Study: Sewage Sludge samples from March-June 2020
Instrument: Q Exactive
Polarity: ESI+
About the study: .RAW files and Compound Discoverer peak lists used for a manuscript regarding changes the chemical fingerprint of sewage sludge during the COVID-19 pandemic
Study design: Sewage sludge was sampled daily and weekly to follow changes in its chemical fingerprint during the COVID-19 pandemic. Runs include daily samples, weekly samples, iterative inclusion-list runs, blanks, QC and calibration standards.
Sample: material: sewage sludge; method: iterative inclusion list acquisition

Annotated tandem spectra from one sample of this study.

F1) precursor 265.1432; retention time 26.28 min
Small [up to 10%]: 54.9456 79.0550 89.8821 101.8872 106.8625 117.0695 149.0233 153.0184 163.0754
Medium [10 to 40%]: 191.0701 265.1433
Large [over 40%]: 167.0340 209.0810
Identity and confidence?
Likely formula C15H20O4 ([M+H]+, ion C15H21O4+). Confidence 0.91.
Ranked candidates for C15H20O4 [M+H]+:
  CC(C)=CCc1c(O)cc(O)c(C(=O)C(C)C)c1O (34%)
  CC(C)=CCC1=C(O)C(=O)C(C(=O)CC(C)C)=C1O (7%)
  other (59%)

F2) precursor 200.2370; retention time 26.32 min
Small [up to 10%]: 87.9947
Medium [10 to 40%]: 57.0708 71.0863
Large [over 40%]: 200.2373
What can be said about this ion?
Ion formula C13H30N+; adduct and structure open. Likely class: Organonitrogen compounds. Confidence 1.00.

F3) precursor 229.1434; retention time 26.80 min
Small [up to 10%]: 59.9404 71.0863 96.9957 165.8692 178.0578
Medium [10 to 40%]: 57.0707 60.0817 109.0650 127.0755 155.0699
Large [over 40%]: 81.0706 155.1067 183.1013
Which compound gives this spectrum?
Likely formula C12H20O4 ([M+H]+, ion C12H21O4+). Likely class: Carboxylic acids and derivatives. Confidence 0.98.
Ranked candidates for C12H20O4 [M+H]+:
  diethyl cyclohexane-1,4-dicarboxylate, CCOC(=O)C1CCC(C(=O)OCC)CC1 (7%)
  Diethyl hexahydrophthalate, CCOC(=O)C1CCCCC1C(=O)OCC (6%)
  diethyl cyclohexane-1,3-dicarboxylate, CCOC(=O)C1CCCC(C(=O)OCC)C1 (5%)
  other (82%)

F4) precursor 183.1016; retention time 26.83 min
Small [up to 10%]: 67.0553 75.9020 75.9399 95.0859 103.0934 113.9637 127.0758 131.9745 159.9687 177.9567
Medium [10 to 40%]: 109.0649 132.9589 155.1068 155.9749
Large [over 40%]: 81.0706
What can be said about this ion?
Ion formula C10H15O3+; adduct and structure open. Confidence 1.00.

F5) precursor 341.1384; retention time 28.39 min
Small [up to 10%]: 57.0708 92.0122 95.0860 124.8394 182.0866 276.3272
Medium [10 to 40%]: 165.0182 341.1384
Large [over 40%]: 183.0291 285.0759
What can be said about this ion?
Ion formula C20H21O5+; adduct and structure open. Likely class: Flavonoids. Confidence 1.00.

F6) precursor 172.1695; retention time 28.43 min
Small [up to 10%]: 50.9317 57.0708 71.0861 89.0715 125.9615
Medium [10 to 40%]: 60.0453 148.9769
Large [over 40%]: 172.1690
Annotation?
Likely formula C10H21NO ([M+H]+, ion C10H22NO+). Likely class: Carboxylic acids and derivatives. Confidence 0.96.
Ranked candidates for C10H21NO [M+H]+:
  N-octylacetamide, CCCCCCCCNC(C)=O (20%)
  other (80%)

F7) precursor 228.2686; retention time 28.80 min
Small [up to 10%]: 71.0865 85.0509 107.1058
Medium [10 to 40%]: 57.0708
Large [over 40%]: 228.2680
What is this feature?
Ion formula C15H34N+; adduct and structure open. Likely class: Organonitrogen compounds. Confidence 0.99.

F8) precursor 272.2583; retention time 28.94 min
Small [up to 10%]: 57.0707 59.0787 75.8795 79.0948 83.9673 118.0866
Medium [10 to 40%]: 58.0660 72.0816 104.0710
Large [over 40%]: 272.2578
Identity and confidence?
Likely formula C16H33NO2 ([M+H]+, ion C16H34NO2+). Likely class: Carboxylic acids and derivatives. Confidence 0.98.
Ranked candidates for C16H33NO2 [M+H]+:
  2-(Dodecyldimethylammonio)acetate, CCCCCCCCCCCC[N+](C)(C)CC(=O)[O-] (41%)
  dodecyl 2-(dimethylamino)acetate, CCCCCCCCCCCCOC(=O)CN(C)C (6%)
  other (53%)

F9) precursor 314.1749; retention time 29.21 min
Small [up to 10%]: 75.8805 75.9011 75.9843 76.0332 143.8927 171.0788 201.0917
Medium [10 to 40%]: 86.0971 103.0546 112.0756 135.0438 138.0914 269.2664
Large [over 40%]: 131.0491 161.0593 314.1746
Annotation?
Ion formula C19H24NO3+; adduct and structure open. Likely class: Benzodioxoles. Confidence 1.00.

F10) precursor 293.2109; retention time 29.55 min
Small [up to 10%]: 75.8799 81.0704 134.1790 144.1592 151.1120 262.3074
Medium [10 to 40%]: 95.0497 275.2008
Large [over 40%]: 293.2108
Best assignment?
Ion formula C18H29O3+; adduct and structure open. Confidence 0.95.
Ranked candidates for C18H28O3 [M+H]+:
  8-[3-oxo-2-[(E)-pent-2-enyl]cyclopenten-1-yl]octanoic acid, CCC=CCC1=C(CCCCCCCC(=O)O)CCC1=O (11%)
  other (89%)

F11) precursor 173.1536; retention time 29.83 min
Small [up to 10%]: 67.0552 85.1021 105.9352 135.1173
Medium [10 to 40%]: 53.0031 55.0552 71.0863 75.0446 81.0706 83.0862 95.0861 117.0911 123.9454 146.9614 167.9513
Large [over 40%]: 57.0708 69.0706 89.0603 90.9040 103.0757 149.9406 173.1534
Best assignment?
Ion formula C10H21O2+; adduct and structure open. Likely class: Fatty Acyls. Confidence 1.00.

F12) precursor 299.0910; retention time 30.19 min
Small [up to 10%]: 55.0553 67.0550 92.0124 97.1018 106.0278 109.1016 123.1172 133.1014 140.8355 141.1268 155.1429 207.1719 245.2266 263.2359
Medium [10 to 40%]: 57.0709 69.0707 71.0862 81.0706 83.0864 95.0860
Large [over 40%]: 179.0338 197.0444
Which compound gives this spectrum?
Ion formula C17H15O5+; adduct and structure open. Confidence 0.94.
Ranked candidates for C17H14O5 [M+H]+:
  Isoneobavachalcone, COc1cc(O)c(C=O)cc1C(=O)C=Cc1ccc(O)cc1 (7%)
  COc1cc(O)c(C(=O)C=Cc2ccc(O)cc2)cc1C=O (6%)
  other (87%)
